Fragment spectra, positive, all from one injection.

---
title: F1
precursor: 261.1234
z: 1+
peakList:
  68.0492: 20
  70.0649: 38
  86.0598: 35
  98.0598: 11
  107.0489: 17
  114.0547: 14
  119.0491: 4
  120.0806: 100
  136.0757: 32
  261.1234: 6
The ion is C14H17N2O3+. Class: Carboxylic acids and derivatives. RT 41 s.
Peaks: m/z 68.0492 C4H6N+ (loss of C10H11NO3); m/z 70.0649 C4H8N+ (loss of C10H9NO3); m/z 86.0598 C4H8NO+ (loss of C10H9NO2); m/z 98.0598 C5H8NO+ (loss of C9H9NO2); m/z 107.0489 C7H7O+ (loss of C7H10N2O2); m/z 114.0547 C5H8NO2+ (loss of C9H9NO); m/z 119.0491 C8H7O+ (loss of C6H10N2O2); m/z 120.0806 C8H10N+ (loss of C6H7NO3); m/z 136.0757 C8H10NO+ (loss of C6H7NO2); m/z 261.1234 C14H17N2O3+ (precursor)

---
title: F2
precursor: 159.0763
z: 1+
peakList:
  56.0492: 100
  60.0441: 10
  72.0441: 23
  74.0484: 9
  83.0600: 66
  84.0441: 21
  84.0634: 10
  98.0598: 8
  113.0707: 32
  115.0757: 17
The ion is C6H11N2O3+. May be an in-source fragment. RT 49 s.
Peaks: m/z 56.0492 C3H6N+ (loss of C3H5NO3); m/z 60.0441 C2H6NO+ (loss of C4H5NO2); m/z 72.0441 C3H6NO+ (loss of C3H5NO2); m/z 83.0600 C4H7N2+ (loss of C2H4O3); m/z 84.0441 C4H6NO+ (loss of C2H5NO2); m/z 98.0598 C5H8NO+ (loss of CH3NO2); m/z 113.0707 C5H9N2O+ (loss of CH2O2)

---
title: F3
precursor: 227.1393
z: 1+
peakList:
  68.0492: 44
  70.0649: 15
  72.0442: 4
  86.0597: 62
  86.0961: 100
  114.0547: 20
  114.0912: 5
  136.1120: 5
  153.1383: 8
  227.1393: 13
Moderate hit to cyclo(L-Leu-L-4-Hyp), CC(C)CC1NC(=O)C2CC(O)CN2C1=O; C11H18N2O3 as [M+H]+. The formula is firmer than the structure. Belongs to Carboxylic acids and derivatives. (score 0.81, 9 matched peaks). RT 41 s.
Peaks: m/z 68.0492 C4H6N+ (loss of C7H13NO3); m/z 86.0597 C4H8NO+ (loss of C7H11NO2); m/z 86.0961 C5H12N+ (loss of C6H7NO3); m/z 114.0547 C5H8NO2+ (loss of C6H11NO); m/z 114.0912 C6H12NO+ (loss of C5H7NO2); m/z 136.1120 C9H14N+ (loss of C2H5NO3); m/z 153.1383 C9H17N2+ (loss of C2H2O3); m/z 227.1393 C11H19N2O3+ (precursor)

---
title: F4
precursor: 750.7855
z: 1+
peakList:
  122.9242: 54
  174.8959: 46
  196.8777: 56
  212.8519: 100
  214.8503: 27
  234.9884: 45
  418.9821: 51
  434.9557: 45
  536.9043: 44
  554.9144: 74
Unassigned. RT 47 s.

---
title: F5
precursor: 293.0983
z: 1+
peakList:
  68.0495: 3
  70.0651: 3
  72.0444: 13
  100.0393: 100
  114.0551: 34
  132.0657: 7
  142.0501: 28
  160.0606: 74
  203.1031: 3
Level 2: EDDS | C10H16N2O8 | [M+H]+ | O=C(O)CC(NCCNC(CC(=O)O)C(=O)O)C(=O)O. Class: Organic acids and derivatives > Carboxylic acids and derivatives. RT 48 s.
Peaks: m/z 68.0495 C4H6N+; m/z 70.0651 C4H8N+; m/z 72.0444 C3H6NO+; m/z 100.0393 C4H6NO2+ (loss of C6H11NO6); m/z 114.0551 C5H8NO2+ (loss of C5H9NO6); m/z 132.0657 C5H10NO3+ (loss of C5H7NO5); m/z 142.0501 C6H8NO3+ (loss of C4H9NO5); m/z 160.0606 C6H10NO4+ (loss of C4H7NO4); m/z 203.1031 C8H15N2O4+ (loss of C2H2O4)

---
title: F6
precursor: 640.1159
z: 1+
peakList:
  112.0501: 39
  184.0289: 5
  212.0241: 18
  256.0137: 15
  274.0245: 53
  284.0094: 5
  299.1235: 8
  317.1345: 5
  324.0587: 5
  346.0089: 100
Not annotated. RT 49 s.

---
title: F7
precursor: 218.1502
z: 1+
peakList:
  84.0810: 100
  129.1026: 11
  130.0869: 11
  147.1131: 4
The ion is C9H20N3O3+. Class: Carboxylic acids and derivatives. RT 44 s.
Peaks: m/z 84.0810 C5H10N+ (loss of C4H10N2O3); m/z 129.1026 C6H13N2O+ (loss of C3H7NO2); m/z 130.0869 C6H12NO2+ (loss of C3H8N2O)

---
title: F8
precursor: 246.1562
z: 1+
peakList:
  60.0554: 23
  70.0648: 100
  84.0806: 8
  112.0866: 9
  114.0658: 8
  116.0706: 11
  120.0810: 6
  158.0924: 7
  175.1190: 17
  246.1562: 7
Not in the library, but it fragments like 2-(2-amino-5-carbamimidamidopentanamido)-3-methylpentanoic acid (CCC(C)C(NC(=O)C(N)CCCN=C(N)N)C(=O)O) offset by -42.0470 = -C3H6. Formula C9H19N5O3, [M+H]+. The link is tentative. RT 44 s.
Peaks: m/z 70.0648 C4H8N+ (loss of C5H12N4O3); m/z 84.0806 C5H10N+ (loss of C4H10N4O3); m/z 112.0866 C5H10N3+ (loss of C4H10N2O3); m/z 114.0658 C4H8N3O+ (loss of C5H12N2O2); m/z 116.0706 C5H10NO2+ (loss of C4H10N4O); m/z 158.0924 C6H12N3O2+ (loss of C3H8N2O); m/z 175.1190 C6H15N4O2+ (loss of C3H5NO); m/z 246.1562 C9H20N5O3+ (precursor)

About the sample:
Organism: Amycolatopsis japonicum
Mass spectrometer: Orbitrap ID-X
Preparation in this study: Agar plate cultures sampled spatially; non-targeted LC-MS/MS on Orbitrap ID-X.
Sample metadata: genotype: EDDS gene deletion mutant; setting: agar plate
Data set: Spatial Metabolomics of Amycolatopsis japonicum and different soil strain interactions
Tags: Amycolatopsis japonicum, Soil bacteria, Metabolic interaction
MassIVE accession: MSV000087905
